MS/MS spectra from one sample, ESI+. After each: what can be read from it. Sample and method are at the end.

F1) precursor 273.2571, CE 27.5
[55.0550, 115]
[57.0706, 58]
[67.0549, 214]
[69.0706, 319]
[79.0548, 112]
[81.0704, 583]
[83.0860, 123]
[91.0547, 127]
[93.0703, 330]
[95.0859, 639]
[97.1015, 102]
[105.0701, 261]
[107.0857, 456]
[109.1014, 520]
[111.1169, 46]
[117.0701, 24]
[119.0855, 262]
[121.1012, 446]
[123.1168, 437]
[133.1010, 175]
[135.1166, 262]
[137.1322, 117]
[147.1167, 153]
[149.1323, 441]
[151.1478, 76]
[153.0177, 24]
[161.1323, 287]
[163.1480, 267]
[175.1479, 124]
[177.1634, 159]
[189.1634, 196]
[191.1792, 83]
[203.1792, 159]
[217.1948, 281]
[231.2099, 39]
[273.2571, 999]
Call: The ion is C20H33+.
Annotated peaks: 55.0550 = C4H7+; 57.0706 = C4H9+; 67.0549 = C5H7+; 69.0706 = C5H9+; 79.0548 = C6H7+; 81.0704 = C6H9+; 83.0860 = C6H11+; 91.0547 = C7H7+; 93.0703 = C7H9+; 95.0859 = C7H11+; 97.1015 = C7H13+; 105.0701 = C8H9+; 107.0857 = C8H11+; 109.1014 = C8H13+; 111.1169 = C8H15+; 119.0855 = C9H11+; 121.1012 = C9H13+; 123.1168 = C9H15+; 133.1010 = C10H13+; 135.1166 = C10H15+; 137.1322 = C10H17+; 147.1167 = C11H15+; 149.1323 = C11H17+; 151.1478 = C11H19+; 161.1323 = C12H17+; 163.1480 = C12H19+; 175.1479 = C13H19+ loss of C7H14; 177.1634 = C13H21+ loss of C7H12; 189.1634 = C14H21+ loss of C6H12; 191.1792 = C14H23+ loss of C6H10; 203.1792 = C15H23+ loss of C5H10; 217.1948 = C16H25+ loss of C4H8; 273.2571 = C20H33+ precursor

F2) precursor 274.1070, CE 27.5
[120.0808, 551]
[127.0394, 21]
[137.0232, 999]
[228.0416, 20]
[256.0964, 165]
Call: Likely formula C15H15NO4 ([M+H]+, ion C15H16NO4+).
Annotated peaks: 120.0808 = C8H10N+; 137.0232 = C7H5O3+; 256.0964 = C15H14NO3+ loss of H2O
Chance of each structure for C15H15NO4 [M+H]+: 2,5-dihydroxy-N-(2-hydroxy-2-phenylethyl)benzamide, O=C(NCC(O)c1ccccc1)c1cc(O)ccc1O 0.19; something else 0.81

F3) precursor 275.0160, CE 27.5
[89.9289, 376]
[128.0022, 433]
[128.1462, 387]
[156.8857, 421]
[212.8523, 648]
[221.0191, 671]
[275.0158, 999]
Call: Unknown.

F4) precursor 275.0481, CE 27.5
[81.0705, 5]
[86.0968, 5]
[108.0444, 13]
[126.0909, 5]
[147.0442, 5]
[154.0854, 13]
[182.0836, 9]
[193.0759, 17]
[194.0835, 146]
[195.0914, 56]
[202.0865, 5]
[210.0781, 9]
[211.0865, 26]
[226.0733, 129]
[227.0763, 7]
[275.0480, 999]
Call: [M+H]+, C13H10N2O3S, O=S(=O)(O)c1ccc2[nH]c(-c3ccccc3)nc2c1, Ensulizole [level 2]. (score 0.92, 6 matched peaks).
Annotated peaks: 108.0444 = C6H6NO+; 193.0759 = C13H9N2+ loss of H2O3S; 194.0835 = C13H10N2+•; 195.0914 = C13H11N2+ loss of SO3; 211.0865 = C13H11N2O+ loss of O2S; 226.0733 = C13H10N2O2+•; 275.0480 = C13H11N2O3S+ precursor

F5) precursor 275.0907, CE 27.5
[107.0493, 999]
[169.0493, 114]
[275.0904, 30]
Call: C15H14O5, seen as [M+H]+. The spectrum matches phloretin, O=C(CCc1ccc(O)cc1)c1c(O)cc(O)cc1O (MSI level 2).
Annotated peaks: 107.0493 = C7H7O+ hydroxybenzyl; 169.0493 = C8H9O4+; 275.0904 = C15H15O5+ precursor

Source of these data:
Study organism: Houttuynia cordata
Instrument: Q Exactive
Data set: Reference metabolome of Houttuynia cordata, several tissues, redundant spectra removed
